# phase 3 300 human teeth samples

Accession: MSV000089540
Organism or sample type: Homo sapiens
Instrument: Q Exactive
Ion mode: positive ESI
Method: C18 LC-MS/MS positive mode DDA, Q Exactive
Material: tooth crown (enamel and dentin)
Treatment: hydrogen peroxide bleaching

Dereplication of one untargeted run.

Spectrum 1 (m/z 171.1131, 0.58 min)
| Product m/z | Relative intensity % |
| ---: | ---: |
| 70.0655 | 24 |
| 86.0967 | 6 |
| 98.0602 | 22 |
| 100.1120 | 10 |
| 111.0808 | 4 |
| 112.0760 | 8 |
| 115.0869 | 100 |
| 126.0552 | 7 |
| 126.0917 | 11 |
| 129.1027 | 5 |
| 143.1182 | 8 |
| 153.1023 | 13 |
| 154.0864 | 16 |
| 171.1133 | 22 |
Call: Ion formula C8H15N2O2+; adduct and structure open.
Assigned peaks: m/z 171.1133 C8H15N2O2+ precursor; m/z 154.0864 C8H12NO2+; m/z 153.1023 C8H13N2O+; m/z 143.1182 C7H15N2O+; m/z 129.1027 C6H13N2O+; m/z 126.0917 C7H12NO+; m/z 126.0552 C6H8NO2+; m/z 115.0869 C5H11N2O+; m/z 112.0760 C6H10NO+; m/z 111.0808 C7H11O+; m/z 100.1120 C6H14N+; m/z 98.0602 C5H8NO+; m/z 86.0967 C5H12N+; m/z 70.0655 C4H8N+

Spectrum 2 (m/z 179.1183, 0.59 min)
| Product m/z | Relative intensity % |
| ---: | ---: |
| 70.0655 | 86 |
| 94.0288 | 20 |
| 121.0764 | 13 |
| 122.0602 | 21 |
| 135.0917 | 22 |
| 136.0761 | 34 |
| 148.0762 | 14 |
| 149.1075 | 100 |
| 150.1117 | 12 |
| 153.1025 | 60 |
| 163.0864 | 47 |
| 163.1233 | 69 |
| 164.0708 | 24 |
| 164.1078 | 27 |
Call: Ion formula C10H15N2O+; adduct and structure open.
Assigned peaks: m/z 163.0864 C9H11N2O+; m/z 153.1025 C8H13N2O+; m/z 149.1075 C9H13N2+; m/z 148.0762 C9H10NO+; m/z 136.0761 C8H10NO+; m/z 135.0917 C8H11N2+; m/z 122.0602 C7H8NO+; m/z 121.0764 C7H9N2+; m/z 94.0288 C5H4NO+; m/z 70.0655 C4H8N+

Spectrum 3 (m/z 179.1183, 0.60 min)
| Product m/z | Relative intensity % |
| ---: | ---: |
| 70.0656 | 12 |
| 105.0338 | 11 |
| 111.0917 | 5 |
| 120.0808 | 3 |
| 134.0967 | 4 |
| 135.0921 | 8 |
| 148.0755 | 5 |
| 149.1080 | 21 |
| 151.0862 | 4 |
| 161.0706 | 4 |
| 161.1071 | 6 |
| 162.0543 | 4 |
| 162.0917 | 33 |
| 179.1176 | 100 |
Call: Ion formula C10H15N2O+; adduct and structure open.
Assigned peaks: m/z 179.1176 C10H15N2O+ precursor; m/z 162.0917 C10H12NO+; m/z 161.1071 C10H13N2+; m/z 151.0862 C8H11N2O+; m/z 149.1080 C9H13N2+; m/z 148.0755 C9H10NO+; m/z 135.0921 C8H11N2+; m/z 134.0967 C9H12N+; m/z 120.0808 C8H10N+; m/z 111.0917 C6H11N2+; m/z 105.0338 C7H5O+; m/z 70.0656 C4H8N+

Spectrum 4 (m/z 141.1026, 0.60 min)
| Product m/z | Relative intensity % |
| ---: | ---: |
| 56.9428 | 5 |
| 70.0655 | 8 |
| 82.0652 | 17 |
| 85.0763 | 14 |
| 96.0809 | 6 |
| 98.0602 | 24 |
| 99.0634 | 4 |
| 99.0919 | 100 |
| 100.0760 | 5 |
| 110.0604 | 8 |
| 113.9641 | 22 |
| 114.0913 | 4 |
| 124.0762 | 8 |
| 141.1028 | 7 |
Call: Ion formula C7H13N2O+; adduct and structure open. May be an in-source fragment.
Assigned peaks: m/z 141.1028 C7H13N2O+ precursor; m/z 124.0762 C7H10NO+; m/z 114.0913 C6H12NO+; m/z 110.0604 C6H8NO+; m/z 100.0760 C5H10NO+; m/z 99.0919 C5H11N2+; m/z 98.0602 C5H8NO+; m/z 96.0809 C6H10N+; m/z 85.0763 C4H9N2+; m/z 82.0652 C5H8N+; m/z 70.0655 C4H8N+

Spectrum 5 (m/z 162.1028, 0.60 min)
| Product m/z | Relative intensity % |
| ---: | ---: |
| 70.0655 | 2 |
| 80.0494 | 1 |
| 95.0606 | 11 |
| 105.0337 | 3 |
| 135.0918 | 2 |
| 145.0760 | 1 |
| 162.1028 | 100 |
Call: Ion formula C9H12N3+; adduct and structure open.
Chance of each structure for C9H11N3 [M+H]+: 5-(2-pyrrol-1-ylethyl)-1H-imidazole, c1ccn(CCc2cnc[nH]2)c1, p=15%; something else, p=85%
Assigned peaks: m/z 162.1028 C9H12N3+ precursor; m/z 145.0760 C9H9N2+; m/z 135.0918 C8H11N2+; m/z 95.0606 C5H7N2+; m/z 80.0494 C5H6N+; m/z 70.0655 C4H8N+

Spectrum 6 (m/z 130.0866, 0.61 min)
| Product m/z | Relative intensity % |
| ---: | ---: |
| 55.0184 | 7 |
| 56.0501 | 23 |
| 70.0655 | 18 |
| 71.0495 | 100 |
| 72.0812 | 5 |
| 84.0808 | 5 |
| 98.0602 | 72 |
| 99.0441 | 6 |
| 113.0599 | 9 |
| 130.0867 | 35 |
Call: C6H12NO2+; most likely C6H11NO2 as [M+H]+. No structure assigned.
Assigned peaks: m/z 130.0867 C6H12NO2+ precursor; m/z 113.0599 C6H9O2+; m/z 99.0441 C5H7O2+; m/z 98.0602 C5H8NO+; m/z 84.0808 C5H10N+; m/z 72.0812 C4H10N+; m/z 71.0495 C4H7O+; m/z 70.0655 C4H8N+; m/z 56.0501 C3H6N+; m/z 55.0184 C3H3O+

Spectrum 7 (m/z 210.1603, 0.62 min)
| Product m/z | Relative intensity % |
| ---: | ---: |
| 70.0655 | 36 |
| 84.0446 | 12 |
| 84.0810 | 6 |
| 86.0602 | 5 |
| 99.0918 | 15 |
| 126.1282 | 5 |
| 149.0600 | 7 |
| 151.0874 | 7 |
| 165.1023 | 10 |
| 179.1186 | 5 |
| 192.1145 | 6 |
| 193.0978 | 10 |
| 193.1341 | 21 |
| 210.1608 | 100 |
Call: Ion formula C11H20N3O+; adduct and structure open.
Assigned peaks: m/z 210.1608 C11H20N3O+ precursor; m/z 193.1341 C11H17N2O+; m/z 179.1186 C10H15N2O+; m/z 165.1023 C9H13N2O+; m/z 151.0874 C8H11N2O+; m/z 126.1282 C8H16N+; m/z 99.0918 C5H11N2+; m/z 86.0602 C4H8NO+; m/z 84.0810 C5H10N+; m/z 84.0446 C4H6NO+; m/z 70.0655 C4H8N+

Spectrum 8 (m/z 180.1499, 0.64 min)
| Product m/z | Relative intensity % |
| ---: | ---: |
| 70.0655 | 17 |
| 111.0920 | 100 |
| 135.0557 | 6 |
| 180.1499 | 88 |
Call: Ion formula C10H18N3+; adduct and structure open.
Assigned peaks: m/z 180.1499 C10H18N3+ precursor; m/z 111.0920 C6H11N2+; m/z 70.0655 C4H8N+

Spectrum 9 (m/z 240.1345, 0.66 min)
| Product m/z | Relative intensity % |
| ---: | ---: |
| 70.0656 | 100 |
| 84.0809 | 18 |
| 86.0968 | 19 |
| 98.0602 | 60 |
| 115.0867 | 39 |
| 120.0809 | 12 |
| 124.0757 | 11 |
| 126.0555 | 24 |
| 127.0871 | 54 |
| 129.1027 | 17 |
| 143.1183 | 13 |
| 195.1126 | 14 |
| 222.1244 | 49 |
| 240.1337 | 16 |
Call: Ion formula C11H18N3O3+; adduct and structure open.
Assigned peaks: m/z 240.1337 C11H18N3O3+ precursor; m/z 222.1244 C11H16N3O2+; m/z 195.1126 C10H15N2O2+; m/z 143.1183 C7H15N2O+; m/z 129.1027 C6H13N2O+; m/z 127.0871 C6H11N2O+; m/z 126.0555 C6H8NO2+; m/z 124.0757 C7H10NO+; m/z 120.0809 C8H10N+; m/z 115.0867 C5H11N2O+; m/z 98.0602 C5H8NO+; m/z 86.0968 C5H12N+; m/z 84.0809 C5H10N+; m/z 70.0656 C4H8N+

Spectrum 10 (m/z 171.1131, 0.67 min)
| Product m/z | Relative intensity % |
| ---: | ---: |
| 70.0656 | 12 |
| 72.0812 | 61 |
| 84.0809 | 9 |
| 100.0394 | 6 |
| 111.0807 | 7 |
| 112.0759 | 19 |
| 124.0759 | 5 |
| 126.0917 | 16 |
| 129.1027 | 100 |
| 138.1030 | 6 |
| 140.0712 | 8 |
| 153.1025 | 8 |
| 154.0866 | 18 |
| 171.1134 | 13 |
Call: Ion formula C8H15N2O2+; adduct and structure open.
Assigned peaks: m/z 171.1134 C8H15N2O2+ precursor; m/z 154.0866 C8H12NO2+; m/z 153.1025 C8H13N2O+; m/z 140.0712 C7H10NO2+; m/z 129.1027 C6H13N2O+; m/z 126.0917 C7H12NO+; m/z 124.0759 C7H10NO+; m/z 112.0759 C6H10NO+; m/z 111.0807 C7H11O+; m/z 100.0394 C4H6NO2+; m/z 84.0809 C5H10N+; m/z 72.0812 C4H10N+; m/z 70.0656 C4H8N+

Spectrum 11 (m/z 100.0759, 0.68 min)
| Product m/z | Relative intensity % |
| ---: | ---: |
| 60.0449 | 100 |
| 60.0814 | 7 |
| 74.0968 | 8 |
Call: Ion formula C5H10NO+; adduct and structure open.
Assigned peaks: m/z 60.0449 C2H6NO+

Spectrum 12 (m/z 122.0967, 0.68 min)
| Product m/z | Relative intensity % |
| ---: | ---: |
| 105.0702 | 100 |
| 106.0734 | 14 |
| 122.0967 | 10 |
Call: Ion formula C8H12N+; adduct and structure open.
Assigned peaks: m/z 122.0967 C8H12N+ precursor; m/z 105.0702 C8H9+

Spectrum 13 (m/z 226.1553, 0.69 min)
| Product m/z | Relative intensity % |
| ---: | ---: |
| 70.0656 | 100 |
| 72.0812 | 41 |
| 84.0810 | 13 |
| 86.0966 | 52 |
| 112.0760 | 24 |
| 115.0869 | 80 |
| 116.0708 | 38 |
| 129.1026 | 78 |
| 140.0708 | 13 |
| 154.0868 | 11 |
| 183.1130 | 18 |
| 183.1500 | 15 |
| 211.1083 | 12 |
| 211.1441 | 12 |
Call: Ion formula C11H20N3O2+; adduct and structure open.
Assigned peaks: m/z 183.1500 C10H19N2O+; m/z 183.1130 C9H15N2O2+; m/z 154.0868 C8H12NO2+; m/z 140.0708 C7H10NO2+; m/z 129.1026 C6H13N2O+; m/z 116.0708 C5H10NO2+; m/z 115.0869 C5H11N2O+; m/z 112.0760 C6H10NO+; m/z 86.0966 C5H12N+; m/z 84.0810 C5H10N+; m/z 72.0812 C4H10N+; m/z 70.0656 C4H8N+

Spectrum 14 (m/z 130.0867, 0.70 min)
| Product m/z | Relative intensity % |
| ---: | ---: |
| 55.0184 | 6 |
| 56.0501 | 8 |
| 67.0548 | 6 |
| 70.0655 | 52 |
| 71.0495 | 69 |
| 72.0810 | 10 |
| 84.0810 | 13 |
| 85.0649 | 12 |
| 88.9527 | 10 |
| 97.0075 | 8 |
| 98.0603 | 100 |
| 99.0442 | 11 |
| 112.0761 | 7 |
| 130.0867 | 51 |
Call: C6H12NO2+; most likely C6H11NO2 as [M+H]+. No structure assigned.
Assigned peaks: m/z 130.0867 C6H12NO2+ precursor; m/z 112.0761 C6H10NO+; m/z 99.0442 C5H7O2+; m/z 98.0603 C5H8NO+; m/z 85.0649 C5H9O+; m/z 84.0810 C5H10N+; m/z 72.0810 C4H10N+; m/z 71.0495 C4H7O+; m/z 70.0655 C4H8N+; m/z 67.0548 C5H7+; m/z 56.0501 C3H6N+; m/z 55.0184 C3H3O+

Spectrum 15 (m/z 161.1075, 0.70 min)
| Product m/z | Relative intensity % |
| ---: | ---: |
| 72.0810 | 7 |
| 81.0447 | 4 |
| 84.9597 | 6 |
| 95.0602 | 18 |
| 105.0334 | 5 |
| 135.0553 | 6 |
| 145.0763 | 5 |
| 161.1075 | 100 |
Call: Ion formula C10H13N2+; adduct and structure open.
Chance of each structure for C10H14N2O [M+H-H2O]+: Nikethamide, CCN(CC)C(=O)c1cccnc1, p=28%; N-(3-aminopropyl)benzamide, NCCCNC(=O)c1ccccc1, p=6%; something else, p=66%
Assigned peaks: m/z 161.1075 C10H13N2+ precursor; m/z 145.0763 C9H9N2+; m/z 95.0602 C5H7N2+; m/z 81.0447 C4H5N2+; m/z 72.0810 C4H10N+

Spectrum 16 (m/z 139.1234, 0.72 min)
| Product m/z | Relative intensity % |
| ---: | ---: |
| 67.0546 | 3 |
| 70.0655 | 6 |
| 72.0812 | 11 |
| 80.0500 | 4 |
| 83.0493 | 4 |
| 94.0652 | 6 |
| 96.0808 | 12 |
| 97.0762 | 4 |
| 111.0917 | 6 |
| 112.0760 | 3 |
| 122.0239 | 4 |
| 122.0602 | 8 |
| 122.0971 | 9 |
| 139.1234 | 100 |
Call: Ion formula C8H15N2+; adduct and structure open.
Chance of each structure for C8H14N2 [M+H]+: 4-pyrrol-1-ylbutan-1-amine, NCCCCn1cccc1, p=13%; something else, p=87%
Assigned peaks: m/z 139.1234 C8H15N2+ precursor; m/z 122.0971 C8H12N+; m/z 111.0917 C6H11N2+; m/z 97.0762 C5H9N2+; m/z 96.0808 C6H10N+; m/z 94.0652 C6H8N+; m/z 80.0500 C5H6N+; m/z 72.0812 C4H10N+; m/z 70.0655 C4H8N+; m/z 67.0546 C5H7+

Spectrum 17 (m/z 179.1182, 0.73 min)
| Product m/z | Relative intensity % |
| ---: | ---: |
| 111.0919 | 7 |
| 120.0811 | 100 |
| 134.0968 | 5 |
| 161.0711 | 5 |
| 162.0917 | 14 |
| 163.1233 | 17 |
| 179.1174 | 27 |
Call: Ion formula C10H15N2O+; adduct and structure open. May be an in-source fragment.
Assigned peaks: m/z 179.1174 C10H15N2O+ precursor; m/z 162.0917 C10H12NO+; m/z 134.0968 C9H12N+; m/z 120.0811 C8H10N+; m/z 111.0919 C6H11N2+

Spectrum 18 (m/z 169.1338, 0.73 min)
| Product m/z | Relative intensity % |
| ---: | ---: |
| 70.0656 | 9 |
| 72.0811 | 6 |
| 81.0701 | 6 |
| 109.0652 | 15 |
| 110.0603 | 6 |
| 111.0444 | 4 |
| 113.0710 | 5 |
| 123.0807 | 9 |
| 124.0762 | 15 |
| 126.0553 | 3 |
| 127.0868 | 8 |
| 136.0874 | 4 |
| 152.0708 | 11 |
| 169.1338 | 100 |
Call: Ion formula C9H17N2O+; adduct and structure open. May be an in-source fragment.
Assigned peaks: m/z 169.1338 C9H17N2O+ precursor; m/z 127.0868 C6H11N2O+; m/z 124.0762 C7H10NO+; m/z 123.0807 C8H11O+; m/z 113.0710 C5H9N2O+; m/z 110.0603 C6H8NO+; m/z 109.0652 C7H9O+; m/z 81.0701 C6H9+; m/z 72.0811 C4H10N+; m/z 70.0656 C4H8N+

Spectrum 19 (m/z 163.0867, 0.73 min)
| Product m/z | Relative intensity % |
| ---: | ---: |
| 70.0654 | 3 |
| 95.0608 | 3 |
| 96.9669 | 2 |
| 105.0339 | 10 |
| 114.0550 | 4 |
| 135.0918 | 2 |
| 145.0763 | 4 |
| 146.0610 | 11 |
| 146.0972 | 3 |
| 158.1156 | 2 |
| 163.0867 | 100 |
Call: Ion formula C9H11N2O+; adduct and structure open.
Assigned peaks: m/z 163.0867 C9H11N2O+ precursor; m/z 146.0610 C9H8NO+; m/z 145.0763 C9H9N2+; m/z 135.0918 C8H11N2+; m/z 105.0339 C7H5O+; m/z 95.0608 C5H7N2+; m/z 70.0654 C4H8N+

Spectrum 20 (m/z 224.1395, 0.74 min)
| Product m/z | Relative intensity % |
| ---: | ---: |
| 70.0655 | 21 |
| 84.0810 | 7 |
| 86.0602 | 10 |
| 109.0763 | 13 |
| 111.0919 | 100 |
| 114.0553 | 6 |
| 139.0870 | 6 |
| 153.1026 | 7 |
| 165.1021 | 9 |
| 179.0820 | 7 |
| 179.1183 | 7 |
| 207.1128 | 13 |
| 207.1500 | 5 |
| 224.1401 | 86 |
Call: Ion formula C11H18N3O2+; adduct and structure open.
Assigned peaks: m/z 224.1401 C11H18N3O2+ precursor; m/z 207.1128 C11H15N2O2+; m/z 179.1183 C10H15N2O+; m/z 179.0820 C9H11N2O2+; m/z 165.1021 C9H13N2O+; m/z 153.1026 C8H13N2O+; m/z 139.0870 C7H11N2O+; m/z 114.0553 C5H8NO2+; m/z 111.0919 C6H11N2+; m/z 109.0763 C6H9N2+; m/z 86.0602 C4H8NO+; m/z 84.0810 C5H10N+; m/z 70.0655 C4H8N+
